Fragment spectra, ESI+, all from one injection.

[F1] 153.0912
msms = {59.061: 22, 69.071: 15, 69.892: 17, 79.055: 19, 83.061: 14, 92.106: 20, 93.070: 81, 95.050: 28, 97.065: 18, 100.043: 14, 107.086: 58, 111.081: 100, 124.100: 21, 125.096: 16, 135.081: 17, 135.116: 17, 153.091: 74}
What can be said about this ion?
Composition C9H13O2+; not identified further. It comes off at 68 s. Energy setting: 30.

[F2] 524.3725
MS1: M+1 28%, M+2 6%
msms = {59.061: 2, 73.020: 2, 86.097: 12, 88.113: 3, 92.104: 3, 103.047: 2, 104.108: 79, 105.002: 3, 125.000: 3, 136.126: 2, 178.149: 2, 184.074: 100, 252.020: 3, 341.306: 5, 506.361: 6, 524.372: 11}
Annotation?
Fragments are those of a lysophosphatidylcholine. Mass fits LPC 18:0, C26H54NO7P, as [M+H]+. The spectrum gives chain length, not branching or attachment site. It comes off at 108 s. Energy setting: 30.

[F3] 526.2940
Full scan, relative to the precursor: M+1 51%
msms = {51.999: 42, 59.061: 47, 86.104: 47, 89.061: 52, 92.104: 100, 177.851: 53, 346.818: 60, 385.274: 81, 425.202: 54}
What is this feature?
Lipid: LPE 22:6 (C27H44NO7P, [M+H]+). It comes off at 79 s. Energy setting: 30.

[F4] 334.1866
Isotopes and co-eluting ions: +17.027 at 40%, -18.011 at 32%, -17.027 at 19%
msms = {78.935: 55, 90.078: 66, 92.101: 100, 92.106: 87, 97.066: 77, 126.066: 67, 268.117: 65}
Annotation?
Unassigned. It comes off at 120 s. Energy setting: 30.

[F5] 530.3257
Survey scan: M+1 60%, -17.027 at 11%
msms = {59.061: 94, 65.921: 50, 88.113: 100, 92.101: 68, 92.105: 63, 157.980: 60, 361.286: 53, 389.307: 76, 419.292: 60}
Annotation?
Level 3: LPE 22:4 | C27H48NO7P | [M+H]+. It comes off at 99 s. Energy setting: 30.

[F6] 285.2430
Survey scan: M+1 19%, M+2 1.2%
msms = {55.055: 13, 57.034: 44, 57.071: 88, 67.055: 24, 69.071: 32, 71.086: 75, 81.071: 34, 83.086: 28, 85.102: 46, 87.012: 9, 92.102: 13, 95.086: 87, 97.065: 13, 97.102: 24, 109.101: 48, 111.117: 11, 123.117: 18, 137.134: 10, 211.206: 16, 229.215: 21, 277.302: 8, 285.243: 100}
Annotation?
Composition C17H33O3+; not identified further. It comes off at 96 s. Energy setting: 30.

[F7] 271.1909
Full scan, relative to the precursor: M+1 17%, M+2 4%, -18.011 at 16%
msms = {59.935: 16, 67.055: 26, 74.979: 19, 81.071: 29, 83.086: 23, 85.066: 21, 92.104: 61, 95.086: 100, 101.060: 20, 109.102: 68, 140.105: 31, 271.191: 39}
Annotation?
Composition C15H27O4+; not identified further. It comes off at 97 s. Energy setting: 30.

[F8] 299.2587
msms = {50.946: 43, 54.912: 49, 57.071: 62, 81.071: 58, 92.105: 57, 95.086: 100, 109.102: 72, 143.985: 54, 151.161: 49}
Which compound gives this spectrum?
Composition C18H35O3+; not identified further. It comes off at 106 s. Energy setting: 30.
Structure candidates for C18H34O3 [M+H]+, most likely first: methyl 2-tetradecyloxirane-2-carboxylate, CCCCCCCCCCCCCCC1(C(=O)OC)CO1 (42%); 5-Ketostearic acid, CCCCCCCCCCCCCC(=O)CCCC(=O)O (3%); something else (55%)

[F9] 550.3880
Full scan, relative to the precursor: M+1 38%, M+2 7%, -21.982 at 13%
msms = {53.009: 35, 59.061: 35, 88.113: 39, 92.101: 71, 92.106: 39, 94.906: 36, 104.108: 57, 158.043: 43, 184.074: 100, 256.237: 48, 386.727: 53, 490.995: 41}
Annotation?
Fragments are those of a lysophosphatidylcholine. Mass fits LPC 20:1, C28H56NO7P, as [M+H]+. The chain is known only by its carbons and double bonds. It comes off at 112 s. Energy setting: 30.

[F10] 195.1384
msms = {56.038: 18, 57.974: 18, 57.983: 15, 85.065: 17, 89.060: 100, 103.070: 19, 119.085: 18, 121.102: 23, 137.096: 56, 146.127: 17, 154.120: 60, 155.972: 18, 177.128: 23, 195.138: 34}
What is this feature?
C12H19O2+; most likely C12H18O2 as [M+H]+. No structure assigned. It comes off at 83 s. Energy setting: 30.
Structure candidates for C12H18O2 [M+H]+, most likely first: C=C(C)C1CC=C(C)C(OC(C)=O)C1 (10%); something else (90%)

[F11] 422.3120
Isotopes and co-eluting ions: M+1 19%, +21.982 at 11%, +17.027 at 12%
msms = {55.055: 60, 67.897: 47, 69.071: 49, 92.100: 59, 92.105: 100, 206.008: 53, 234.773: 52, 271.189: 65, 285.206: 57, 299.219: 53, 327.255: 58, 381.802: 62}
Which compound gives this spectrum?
No confident match or formula. It comes off at 92 s. Energy setting: 30.

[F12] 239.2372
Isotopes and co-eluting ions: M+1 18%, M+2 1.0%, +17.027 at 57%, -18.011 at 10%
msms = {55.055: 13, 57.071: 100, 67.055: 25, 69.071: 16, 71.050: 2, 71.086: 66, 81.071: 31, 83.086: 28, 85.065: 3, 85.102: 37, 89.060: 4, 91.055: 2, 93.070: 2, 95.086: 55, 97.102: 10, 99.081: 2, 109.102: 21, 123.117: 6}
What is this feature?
Composition C16H31O+; not identified further. It comes off at 114 s. Energy setting: 30.

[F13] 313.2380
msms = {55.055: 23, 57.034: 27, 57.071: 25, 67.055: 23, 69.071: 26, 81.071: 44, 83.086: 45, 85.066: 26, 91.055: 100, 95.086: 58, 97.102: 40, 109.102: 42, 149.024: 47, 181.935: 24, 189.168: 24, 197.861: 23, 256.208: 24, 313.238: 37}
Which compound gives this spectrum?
Composition C18H33O4+; not identified further. It comes off at 93 s. Energy setting: 30.

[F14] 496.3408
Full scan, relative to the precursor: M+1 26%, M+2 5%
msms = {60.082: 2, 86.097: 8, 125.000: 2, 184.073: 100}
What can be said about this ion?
Composition C24H51NO7P+; not identified further. Likely class: Glycerophospholipids. It comes off at 85 s. Energy setting: 30.

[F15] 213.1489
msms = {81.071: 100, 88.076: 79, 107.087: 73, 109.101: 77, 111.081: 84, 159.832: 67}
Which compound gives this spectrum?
Composition C12H21O3+; not identified further. It comes off at 68 s. Energy setting: 30.
Structure candidates for C12H20O3 [M+H]+, most likely first: (6-methyl-2-oxo-3-propan-2-ylcyclohexyl)methyl formate, CC(C)C1CCC(C)C(COC=O)C1=O (10%); something else (90%)

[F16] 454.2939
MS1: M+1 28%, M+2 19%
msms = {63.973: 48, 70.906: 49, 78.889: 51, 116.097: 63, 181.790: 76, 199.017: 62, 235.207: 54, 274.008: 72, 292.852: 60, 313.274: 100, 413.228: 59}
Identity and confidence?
Fragments are those of a lysophosphatidylethanolamine. Mass fits LPE 16:0, C21H44NO7P, as [M+H]+. It comes off at 90 s. Energy setting: 30.

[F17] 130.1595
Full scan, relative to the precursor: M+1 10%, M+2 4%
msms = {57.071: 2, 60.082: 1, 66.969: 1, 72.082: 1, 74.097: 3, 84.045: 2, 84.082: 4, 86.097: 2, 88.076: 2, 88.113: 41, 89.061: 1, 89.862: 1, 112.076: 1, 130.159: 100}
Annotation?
Composition C8H20N+; not identified further. Likely class: Organonitrogen compounds. It comes off at 70 s. Energy setting: 30.

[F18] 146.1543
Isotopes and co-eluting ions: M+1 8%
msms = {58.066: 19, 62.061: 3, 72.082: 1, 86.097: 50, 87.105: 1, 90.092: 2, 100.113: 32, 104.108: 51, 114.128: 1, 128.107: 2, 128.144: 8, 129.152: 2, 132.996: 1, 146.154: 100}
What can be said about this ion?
C8H20NO+; most likely C8H19NO as [M+H]+. No structure assigned. Likely class: Organonitrogen compounds. It comes off at 113 s. Energy setting: 30.
Structure candidates for C8H19NO [M+H]+, most likely first: N-ethyl-N-propylpropan-1-amine oxide, CCC[N+]([O-])(CC)CCC (31%); CCCC[N+](C)([O-])CCC (in silico) (6%); something else (63%)

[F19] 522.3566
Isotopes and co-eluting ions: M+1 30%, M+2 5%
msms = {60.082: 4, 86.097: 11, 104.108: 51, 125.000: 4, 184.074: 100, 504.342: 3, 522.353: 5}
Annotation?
lysophosphatidylcholine; LPC 18:1; C26H52NO7P; [M+H]+. It comes off at 96 s. Energy setting: 30.

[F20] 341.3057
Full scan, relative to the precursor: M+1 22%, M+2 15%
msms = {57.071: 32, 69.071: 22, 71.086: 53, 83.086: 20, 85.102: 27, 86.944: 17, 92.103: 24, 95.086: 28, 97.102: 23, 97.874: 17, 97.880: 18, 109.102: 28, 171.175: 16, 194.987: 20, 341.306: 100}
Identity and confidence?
Composition C21H41O3+; not identified further. Possibly formed in the source. It comes off at 91 s. Energy setting: 30.

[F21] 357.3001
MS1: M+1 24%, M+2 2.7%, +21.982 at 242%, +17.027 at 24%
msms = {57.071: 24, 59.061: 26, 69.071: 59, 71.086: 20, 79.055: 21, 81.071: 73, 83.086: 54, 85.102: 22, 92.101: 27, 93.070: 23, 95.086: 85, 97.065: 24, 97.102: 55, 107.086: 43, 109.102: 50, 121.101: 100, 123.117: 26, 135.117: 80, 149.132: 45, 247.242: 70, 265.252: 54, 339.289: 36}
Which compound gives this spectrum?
Lipid MG 18:1 (C21H40O4, [M+H]+); chains and positions are not fixed. It comes off at 122 s. Energy setting: 30.

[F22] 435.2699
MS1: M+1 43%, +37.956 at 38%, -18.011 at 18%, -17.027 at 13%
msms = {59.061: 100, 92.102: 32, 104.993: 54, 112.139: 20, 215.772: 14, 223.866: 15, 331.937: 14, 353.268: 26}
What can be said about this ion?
Unassigned. It comes off at 117 s. Energy setting: 30.

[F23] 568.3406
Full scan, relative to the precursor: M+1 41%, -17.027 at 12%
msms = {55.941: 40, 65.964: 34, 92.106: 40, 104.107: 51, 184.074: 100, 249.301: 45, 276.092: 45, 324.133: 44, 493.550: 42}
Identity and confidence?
lysophosphatidylcholine; LPC 22:6; C30H50NO7P; [M+H]+. It comes off at 81 s. Energy setting: 30.

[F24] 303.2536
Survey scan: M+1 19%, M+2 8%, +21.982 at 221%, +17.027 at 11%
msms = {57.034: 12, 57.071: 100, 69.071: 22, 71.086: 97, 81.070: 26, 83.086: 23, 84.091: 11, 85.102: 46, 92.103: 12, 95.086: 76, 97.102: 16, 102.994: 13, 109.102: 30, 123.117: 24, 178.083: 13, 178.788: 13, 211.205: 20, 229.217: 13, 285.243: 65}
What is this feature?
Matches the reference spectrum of MG 14:0: C17H34O4, ion [M+H]+. It comes off at 96 s. Energy setting: 30.

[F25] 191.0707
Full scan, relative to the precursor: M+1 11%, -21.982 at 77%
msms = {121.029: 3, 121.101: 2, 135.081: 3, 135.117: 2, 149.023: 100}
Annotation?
Composition C11H11O3+; not identified further. It comes off at 84 s. Energy setting: 30.
Structure candidates for C11H12O4 [M+H-H2O]+, most likely first: 2-propoxycarbonylbenzoic acid, CCCOC(=O)c1ccccc1C(=O)O (19%); something else (81%)

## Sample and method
Organism: Homo sapiens
Acquired on: Thermo Q Exactive Orbitrap
Sample metadata: material: melanoma cells; method: positive ion mode, C18 reversed phase; extract: methanol; strain: A375; chromatography: Reversed phase; Phenomenex Kinetex C18 (30 x 2.1mm,1.7 um)
Study: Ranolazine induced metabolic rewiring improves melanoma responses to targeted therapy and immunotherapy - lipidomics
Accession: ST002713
